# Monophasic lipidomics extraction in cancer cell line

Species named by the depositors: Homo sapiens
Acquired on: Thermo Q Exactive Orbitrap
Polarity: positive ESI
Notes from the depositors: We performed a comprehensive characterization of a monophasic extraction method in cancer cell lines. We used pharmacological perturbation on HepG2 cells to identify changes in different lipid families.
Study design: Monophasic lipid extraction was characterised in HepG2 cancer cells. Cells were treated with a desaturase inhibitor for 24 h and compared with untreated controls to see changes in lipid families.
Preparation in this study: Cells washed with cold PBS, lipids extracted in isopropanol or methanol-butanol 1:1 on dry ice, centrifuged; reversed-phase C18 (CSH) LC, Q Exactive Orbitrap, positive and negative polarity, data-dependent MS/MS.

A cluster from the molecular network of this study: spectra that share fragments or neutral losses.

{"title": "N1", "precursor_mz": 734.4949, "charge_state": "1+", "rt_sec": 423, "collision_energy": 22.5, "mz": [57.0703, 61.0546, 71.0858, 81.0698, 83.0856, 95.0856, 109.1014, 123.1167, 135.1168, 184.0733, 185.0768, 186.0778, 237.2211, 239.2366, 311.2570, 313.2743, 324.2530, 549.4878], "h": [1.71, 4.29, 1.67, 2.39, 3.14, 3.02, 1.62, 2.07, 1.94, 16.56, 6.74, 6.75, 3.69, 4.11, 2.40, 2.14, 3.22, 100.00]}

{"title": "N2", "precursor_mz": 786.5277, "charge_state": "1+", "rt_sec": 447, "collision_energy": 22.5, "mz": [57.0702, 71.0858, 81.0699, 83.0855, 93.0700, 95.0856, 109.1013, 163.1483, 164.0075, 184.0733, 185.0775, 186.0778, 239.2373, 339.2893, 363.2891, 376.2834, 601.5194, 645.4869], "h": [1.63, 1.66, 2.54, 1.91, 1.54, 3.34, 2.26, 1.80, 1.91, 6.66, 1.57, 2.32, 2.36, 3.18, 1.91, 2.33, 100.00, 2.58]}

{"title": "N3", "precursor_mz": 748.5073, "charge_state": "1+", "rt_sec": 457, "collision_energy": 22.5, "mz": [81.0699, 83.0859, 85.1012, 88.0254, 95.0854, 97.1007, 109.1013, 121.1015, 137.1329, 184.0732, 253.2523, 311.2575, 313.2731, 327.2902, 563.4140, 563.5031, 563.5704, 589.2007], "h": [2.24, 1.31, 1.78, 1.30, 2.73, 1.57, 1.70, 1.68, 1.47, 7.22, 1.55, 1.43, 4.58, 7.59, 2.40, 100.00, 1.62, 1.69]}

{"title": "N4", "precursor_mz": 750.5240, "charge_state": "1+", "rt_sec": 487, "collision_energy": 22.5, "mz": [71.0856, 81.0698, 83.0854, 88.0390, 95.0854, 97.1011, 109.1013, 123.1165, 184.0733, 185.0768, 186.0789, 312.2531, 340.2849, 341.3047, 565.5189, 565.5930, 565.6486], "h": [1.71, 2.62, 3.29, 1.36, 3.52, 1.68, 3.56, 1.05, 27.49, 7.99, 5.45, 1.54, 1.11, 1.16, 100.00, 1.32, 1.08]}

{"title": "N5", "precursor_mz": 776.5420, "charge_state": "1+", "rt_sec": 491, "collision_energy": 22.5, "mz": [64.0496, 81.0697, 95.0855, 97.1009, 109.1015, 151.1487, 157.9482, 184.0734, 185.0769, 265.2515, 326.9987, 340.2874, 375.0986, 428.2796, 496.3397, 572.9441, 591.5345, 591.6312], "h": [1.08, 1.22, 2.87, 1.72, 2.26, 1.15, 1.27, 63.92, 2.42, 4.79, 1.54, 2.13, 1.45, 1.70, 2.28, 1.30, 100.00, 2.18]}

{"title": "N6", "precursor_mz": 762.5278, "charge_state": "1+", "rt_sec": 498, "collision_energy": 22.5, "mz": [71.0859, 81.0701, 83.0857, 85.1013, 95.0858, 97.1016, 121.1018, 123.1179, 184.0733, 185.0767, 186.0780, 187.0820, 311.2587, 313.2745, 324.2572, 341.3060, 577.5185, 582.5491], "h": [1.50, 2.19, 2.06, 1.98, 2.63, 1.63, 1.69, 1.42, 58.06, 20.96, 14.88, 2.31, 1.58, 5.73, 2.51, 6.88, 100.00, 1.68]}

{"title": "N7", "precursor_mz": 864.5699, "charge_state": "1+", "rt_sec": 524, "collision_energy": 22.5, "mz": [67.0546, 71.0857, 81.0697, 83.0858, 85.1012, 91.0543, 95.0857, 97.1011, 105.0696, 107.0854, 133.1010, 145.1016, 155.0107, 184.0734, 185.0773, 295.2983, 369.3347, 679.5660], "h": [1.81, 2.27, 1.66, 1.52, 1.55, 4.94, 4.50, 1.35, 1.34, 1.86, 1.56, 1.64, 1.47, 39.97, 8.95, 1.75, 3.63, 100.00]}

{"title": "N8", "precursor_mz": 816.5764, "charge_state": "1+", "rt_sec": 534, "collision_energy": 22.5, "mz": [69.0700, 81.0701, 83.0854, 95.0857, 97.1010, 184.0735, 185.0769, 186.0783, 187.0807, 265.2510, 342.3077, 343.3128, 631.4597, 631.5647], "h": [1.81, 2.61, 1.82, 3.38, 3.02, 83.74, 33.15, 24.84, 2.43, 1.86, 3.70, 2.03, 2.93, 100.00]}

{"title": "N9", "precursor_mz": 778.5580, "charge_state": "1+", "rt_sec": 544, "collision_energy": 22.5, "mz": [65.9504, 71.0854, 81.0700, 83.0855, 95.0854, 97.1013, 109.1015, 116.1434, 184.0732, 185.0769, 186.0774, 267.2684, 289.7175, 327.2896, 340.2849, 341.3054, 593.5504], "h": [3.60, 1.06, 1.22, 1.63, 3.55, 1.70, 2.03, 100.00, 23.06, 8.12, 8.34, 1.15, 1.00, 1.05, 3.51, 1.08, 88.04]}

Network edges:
N6 - N4: 12.0038 (+C)
N4 - N1: 16.0291 (+CH4)
N5 - N4: 26.0180 (+C2H2)
N2 - N4: 36.0037 (+C3)
N7 - N4: 114.0459 (+C9H6)
N4 - N3: 2.0167 (+H2)
N9 - N4: 28.0340 (+C2H4)
N8 - N6: 54.0486 (+C4H6)

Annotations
N4: Fragments are those of a phosphatidylserine. Mass fits PS 33:0, C39H76NO10P, as [M+H]+.
N6: Lipid: PS 34:1 (C40H76NO10P, [M+H]+).
N1: Lipid: PS 32:1 (C38H72NO10P, [M+H]+).
N5: Fragment formulas: 591.5345 C38H71O4+, 265.2515 C18H33O+. Level 3: PS 35:1 | C41H78NO10P | [M+H]+.
N2: PS 36:3, C42H76NO10P, [M+H]+; phosphatidylserine by its class-specific fragments.
N7: C48H83NO10P+; most likely C48H82NO10P as [M+H]+. No structure assigned. Class: Glycerophospholipids.
N3: Composition C39H75NO10P+; not identified further. Class: Glycerophospholipids.
N9: Main product ions: 593.5504 C38H73O4+, 116.1434 C7H18N+. Fragments are those of a phosphatidylserine. Mass fits PS 35:0, C41H80NO10P, as [M+H]+. Sum composition; the individual chains are not resolved.
N8: [M+H]+ of PS 38:2, C44H82NO10P (rule-based lipid annotation).
